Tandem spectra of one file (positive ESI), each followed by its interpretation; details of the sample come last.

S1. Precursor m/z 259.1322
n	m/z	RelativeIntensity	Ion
1	173.0956	34	C12H13O+
2	186.1034	47	C13H14O+•
3	187.1110	305	C13H15O+
4	200.1188	129	C14H16O+•
5	213.1266	169	C15H17O+
6	215.1421	51	C15H19O+
7	226.0977	30
8	231.1007	44	C14H15O3+
9	241.1214	118	C16H17O2+
10	259.1318	1000	precursor
ID: The ion is C16H19O3+. Confidence 1.00. Retention time: 565 s.

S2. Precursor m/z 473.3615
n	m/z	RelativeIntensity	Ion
1	81.0703	191	C6H9+
2	95.0860	235	C7H11+
3	109.1013	194	C8H13+
4	121.1012	197	C9H13+
5	135.1165	179	C10H15+
6	173.1323	207	C13H17+
7	179.1429	233	C12H19O+
8	203.1058	317	C13H15O2+
9	229.1945	1000	C17H25+
10	247.2049	339	C17H27O+
ID: Ion C30H49O4+, likely [M+H]+ of C30H48O4; structure open. Confidence 0.78. Retention time: 584 s.

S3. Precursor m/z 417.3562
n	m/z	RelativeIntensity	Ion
1	67.0548	550	C5H7+
2	69.0704	235	C5H9+
3	81.0703	1000	C6H9+
4	83.0859	206	C6H11+
5	95.0857	993	C7H11+
6	109.1011	730	C8H13+
7	121.1012	228	C9H13+
8	123.1166	396	C9H15+
9	345.3143	217	C24H41O+
10	363.3250	409	C24H43O2+
ID: Ion C24H49O5+, likely [M+H]+ of C24H48O5; structure open. Confidence 0.82. Retention time: 575 s.

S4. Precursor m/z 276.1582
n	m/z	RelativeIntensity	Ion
1	157.0490	55
2	187.1111	103	C13H15O+
3	213.1267	48	C15H17O+
4	259.1319	1000	C16H19O3+
5	260.1353	109
ID: The ion is C16H22NO3+. Confidence 0.96. Retention time: 569 s.

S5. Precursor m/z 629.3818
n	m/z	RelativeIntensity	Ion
1	187.1113	522	C13H15O+
2	269.1895	66	C19H25O+
3	315.1945	1000	C20H27O3+
4	316.1978	110
ID: The ion is C40H53O6+. Likely class: Prenol lipids. Confidence 0.96. Retention time: 579 s.

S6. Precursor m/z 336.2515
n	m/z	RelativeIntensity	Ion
1	69.0705	444	C5H9+
2	109.1013	291	C8H13+
3	111.1169	640	C8H15+
4	131.0854	1000	C10H11+
5	133.1011	176	C10H13+
6	145.1010	655	C11H13+
7	159.1167	194	C12H15+
8	173.1322	430	C13H17+
9	255.2098	876	C19H27+
10	301.2143	443
ID: The ion is C20H34NO3+. Confidence 1.00. Retention time: 570 s.

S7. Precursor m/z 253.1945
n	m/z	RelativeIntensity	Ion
1	95.0856	195	C7H11+
2	133.1008	345	C10H13+
3	147.1166	71	C11H15+
4	155.0851	414	C12H11+
5	159.1168	143	C12H15+
6	169.1011	151	C13H13+
7	183.1166	80	C14H15+
8	197.1327	311	C15H17+
9	211.1472	625	C16H19+
10	253.1945	1000	precursor
ID: The ion is C19H25+. Confidence 1.00. Retention time: 561 s.

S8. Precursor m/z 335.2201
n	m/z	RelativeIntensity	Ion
1	89.0600	432
2	109.1012	282	C8H13+
3	131.0855	250	C10H11+
4	147.1167	209	C11H15+
5	171.1166	479	C13H15+
6	201.1631	1000	C15H21+
7	253.1945	851	C19H25+
8	254.1988	249
9	271.2049	502	C19H27O+
10	299.1995	353	C20H27O2+
ID: The ion is C20H31O4+. Confidence 1.00. Retention time: 553 s.

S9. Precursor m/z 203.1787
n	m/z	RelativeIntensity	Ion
1	81.0703	94	C6H9+
2	95.0857	213	C7H11+
3	105.0700	103	C8H9+
4	109.1012	181	C8H13+
5	119.0854	210	C9H11+
6	133.1008	152	C10H13+
7	147.1163	223	C11H15+
8	161.1319	176	C12H17+
9	175.1476	242	C13H19+
10	203.1789	1000	precursor
ID: The ion is C15H23+. Confidence 1.00. Retention time: 555 s.

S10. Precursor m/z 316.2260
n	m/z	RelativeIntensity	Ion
1	133.1008	76	C10H13+
2	155.0848	49	C12H11+
3	159.1164	85	C12H15+
4	187.1109	97	C13H15O+
5	197.1317	58	C15H17+
6	211.1475	337	C16H19+
7	253.1943	1000	C19H25+
8	254.1978	87
9	281.1894	45	C20H25O+
10	299.1997	219	C20H27O2+
ID: The ion is C20H30NO2+. Confidence 1.00. Retention time: 562 s.

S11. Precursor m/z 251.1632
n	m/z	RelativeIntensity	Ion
1	93.0702	105	C7H9+
2	105.0699	120	C8H9+
3	121.1011	119	C9H13+
4	147.1165	177	C11H15+
5	149.0228	159
6	149.0957	234	C10H13O+
7	187.1476	287	C14H19+
8	205.1581	309	C14H21O+
9	233.1530	464	C15H21O2+
10	251.1629	1000	precursor
ID: The ion is C15H23O3+. Confidence 1.00. Retention time: 556 s.

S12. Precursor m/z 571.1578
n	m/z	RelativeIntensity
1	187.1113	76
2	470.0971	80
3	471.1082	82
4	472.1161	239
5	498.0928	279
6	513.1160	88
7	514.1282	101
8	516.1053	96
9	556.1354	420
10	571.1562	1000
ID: Not annotated. Retention time: 573 s.

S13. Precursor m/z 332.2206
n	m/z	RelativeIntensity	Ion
1	187.1113	697	C13H15O+
2	188.1146	63
3	269.1890	96	C19H25O+
4	315.1945	1000	C20H27O3+
5	316.1977	191
ID: The ion is C20H30NO3+. Confidence 0.98. Retention time: 578 s.

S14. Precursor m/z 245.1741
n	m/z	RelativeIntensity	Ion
1	79.0546	217
2	83.0858	149	C6H11+
3	97.1013	764	C7H13+
4	107.0855	464	C8H11+
5	125.0958	1000	C8H13O+
6	135.0803	347
7	153.0903	314
8	171.1377	157	C10H19O2+ from *CCCCCCCC(=O)OCC
9	199.1331	146	C11H19O3+
10	217.1422	305
ID: [M+H]+, C13H24O4, CCOC(=O)CCCCCCCC(=O)OCC, Diethyl azelate [level 2]. Retention time: 572 s.

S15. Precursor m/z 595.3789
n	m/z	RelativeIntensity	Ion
1	58.0658	110	C3H8N+
2	70.0658	168	C4H8N+
3	127.0325	55
4	183.1490	586	C10H19N2O+
5	185.0980	129
6	186.1060	124
7	211.1439	527	C11H19N2O2+
8	230.0961	92	C17H12N+
9	296.1962	1000	C15H26N3O3+
10	297.1999	97
ID: Ion C29H51N6O7+, likely [M+H]+ of C29H50N6O7; structure open. Confidence 0.93. Retention time: 558 s.

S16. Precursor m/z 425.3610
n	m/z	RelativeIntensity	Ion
1	67.0547	395	C5H7+
2	69.0703	424	C5H9+
3	81.0703	966	C6H9+
4	83.0859	302	C6H11+
5	95.0857	1000	C7H11+
6	97.1013	297	C7H13+
7	107.0857	252	C8H11+
8	109.1011	591	C8H13+
9	121.1007	249	C9H13+
10	123.1165	553	C9H15+
ID: Ion C26H49O4+, likely [M+H]+ of C26H48O4; structure open. Likely class: Fatty Acyls. Confidence 0.76. Retention time: 573 s.

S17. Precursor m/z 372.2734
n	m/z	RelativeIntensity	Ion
1	57.0705	385	C4H9+
2	81.0702	576	C6H9+
3	83.0494	396	C5H7O+
4	95.0858	752	C7H11+
5	114.0915	665
6	123.0802	413	C8H11O+
7	125.0960	504	C8H13O+
8	141.0907	1000	C8H13O2+
9	163.1112	441	C11H15O+
10	207.1369	471
ID: The ion is C20H38NO5+. Confidence 0.98. Retention time: 574 s.

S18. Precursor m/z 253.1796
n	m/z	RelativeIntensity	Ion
1	67.0548	335	C5H7+
2	79.0547	722	C6H7+
3	81.0704	284	C6H9+
4	91.0546	531	C7H7+
5	93.0702	1000	C7H9+
6	105.0701	408	C8H9+
7	119.0856	261	C9H11+
8	147.1165	945	C11H15+
9	161.1319	244	C12H17+
10	171.1163	480	C13H15+
ID: The ion is C15H25O3+. Confidence 1.00. Retention time: 579 s.

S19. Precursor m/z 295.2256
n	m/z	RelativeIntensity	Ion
1	67.0548	853	C5H7+
2	81.0704	622	C6H9+
3	93.0703	425	C7H9+
4	97.1013	393	C7H13+
5	107.0857	427	C8H11+
6	109.1013	543	C8H13+
7	125.0960	438	C8H13O+
8	137.0959	520	C9H13O+
9	157.0493	505
10	277.2156	1000	C18H29O2+
ID: The ion is C18H31O3+. Confidence 1.00. Retention time: 578 s.

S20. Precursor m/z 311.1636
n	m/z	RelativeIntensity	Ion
1	222.1024	61
2	223.1112	349	C16H15O+
3	225.1264	126	C16H17O+
4	265.1578	1000	C19H21O+
5	266.1616	119
6	267.1735	185	C19H23O+
7	283.1683	935	C19H23O2+
8	284.1720	104
9	293.2096	91
10	311.1645	70	precursor
ID: The ion is C20H23O3+. Confidence 0.97. Retention time: 583 s.

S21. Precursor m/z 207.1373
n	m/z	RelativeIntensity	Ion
1	67.0548	193	C5H7+
2	79.0546	485	C6H7+
3	81.0702	181	C6H9+
4	91.0545	367	C7H7+
5	93.0702	1000	C7H9+
6	105.0701	230	C8H9+
7	147.1164	759	C11H15+
8	171.1164	498	C13H15+
9	189.1267	256	C13H17O+
10	207.1377	434	precursor
ID: The ion is C13H19O2+. Confidence 1.00. Retention time: 581 s.

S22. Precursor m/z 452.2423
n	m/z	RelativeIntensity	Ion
1	173.1320	1000	C13H17+
2	187.1483	175	C14H19+
3	188.0703	428	C11H10NO2+
4	202.0493	350	C11H8NO3+
5	216.0652	441	C12H10NO3+
6	234.0757	178	C12H12NO4+
7	248.0545	579	C12H10NO5+
8	266.0663	217
9	276.0862	537	C14H14NO5+
10	434.2332	335	C27H32NO4+
ID: Tentative composition C27H34NO5+. Another ion of the same compound would help confirm this. Confidence 0.76. Retention time: 576 s.

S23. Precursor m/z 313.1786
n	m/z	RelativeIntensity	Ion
1	91.0545	912	C7H7+
2	145.0643	68	C10H9O+
3	149.0230	431	C8H5O3+
4	185.0956	1000	C13H13O+
5	186.0991	96
6	197.0950	74	C14H13O+
7	211.1116	104	C15H15O+
8	267.1736	178	C19H23O+
9	294.2143	86
10	313.1788	269	precursor
ID: The ion is C20H25O3+. Confidence 1.00. Retention time: 575 s.

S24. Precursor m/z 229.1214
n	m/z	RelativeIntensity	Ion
1	143.0853	29	C11H11+
2	157.1007	251	C12H13+
3	158.1040	15
4	170.1084	94	C13H14+•
5	183.1163	128	C14H15+
6	185.1322	54	C14H17+
7	201.1263	16	C14H17O+
8	211.1115	61	C15H15O+
9	229.1216	1000	precursor
ID: The ion is C15H17O2+. Confidence 1.00. Retention time: 558 s.

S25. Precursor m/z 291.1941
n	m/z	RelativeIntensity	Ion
1	81.0702	63	C6H9+
2	95.0857	54	C7H11+
3	105.0701	61	C8H9+
4	149.0959	105	C10H13O+
5	187.1483	120	C14H19+
6	205.1584	171	C14H21O+
7	231.1761	60
8	233.1535	147	C15H21O2+
9	251.1631	1000	C15H23O3+
10	291.1944	121	precursor
ID: The ion is C18H27O3+. Confidence 0.97. Retention time: 556 s.

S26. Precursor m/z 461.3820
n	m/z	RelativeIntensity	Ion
1	67.0547	421	C5H7+
2	69.0703	512	C5H9+
3	81.0702	874	C6H9+
4	83.0858	261	C6H11+
5	95.0857	1000	C7H11+
6	97.1013	239	C7H13+
7	109.1011	586	C8H13+
8	121.1010	242	C9H13+
9	123.1167	405	C9H15+
10	135.1167	285	C10H15+
ID: Ion C26H53O6+, likely [M+H]+ of C26H52O6; structure open. Confidence 0.93. Retention time: 570 s.
Structure candidates for C26H52O6 [M+H]+, most likely first: CCCCCCCCCC(O)C(O)CCC(O)C(O)CCCCCCCCCCC(=O)O (in silico) (9%) | 2,16,17,21-tetrahydroxyhexacosanoic acid, CCCCCC(O)CCCC(O)C(O)CCCCCCCCCCCCCC(O)C(=O)O (5%) | other (86%)

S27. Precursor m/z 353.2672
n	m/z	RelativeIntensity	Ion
1	67.0548	865	C5H7+
2	81.0703	976	C6H9+
3	93.0702	618	C7H9+
4	95.0858	1000	C7H11+
5	107.0858	498	C8H11+
6	109.1011	519	C8H13+
7	121.1012	639	C9H13+
8	135.1167	487	C10H15+
9	243.2101	526	C18H27+
10	261.2206	799	C18H29O+
ID: [M+H]+ of MG 18:3, C21H36O4. Confidence 0.92. Retention time: 555 s.

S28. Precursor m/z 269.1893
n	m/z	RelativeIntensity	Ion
1	93.0702	545	C7H9+
2	107.0854	355	C8H11+
3	147.0802	1000	C10H11O+
4	147.1163	396	C11H15+
5	171.0805	319	C12H11O+
6	171.1163	466	C13H15+
7	187.1107	376	C13H15O+
8	213.1275	756	C15H17O+
9	227.1423	833	C16H19O+
10	269.1892	710	precursor
ID: The ion is C19H25O+. Confidence 0.99. Retention time: 581 s.

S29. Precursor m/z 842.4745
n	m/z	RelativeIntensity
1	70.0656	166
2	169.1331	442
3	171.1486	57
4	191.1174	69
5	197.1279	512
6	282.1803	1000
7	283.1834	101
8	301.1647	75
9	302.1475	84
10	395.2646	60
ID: Not annotated. Retention time: 560 s.

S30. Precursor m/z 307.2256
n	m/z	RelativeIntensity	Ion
1	107.0854	117	C8H11+
2	109.0649	279	C7H9O+
3	119.0857	102	C9H11+
4	133.0644	126	C9H9O+
5	133.1008	121	C10H13+
6	165.1272	1000	C11H17O+
7	176.0706	116
8	288.1926	724
9	289.2198	235
10	307.2253	363	precursor
ID: The ion is C19H31O3+. Confidence 0.99. Retention time: 575 s.

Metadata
The study covers: Bacteria, Fungi
Acquired on: Q Exactive Plus
Sample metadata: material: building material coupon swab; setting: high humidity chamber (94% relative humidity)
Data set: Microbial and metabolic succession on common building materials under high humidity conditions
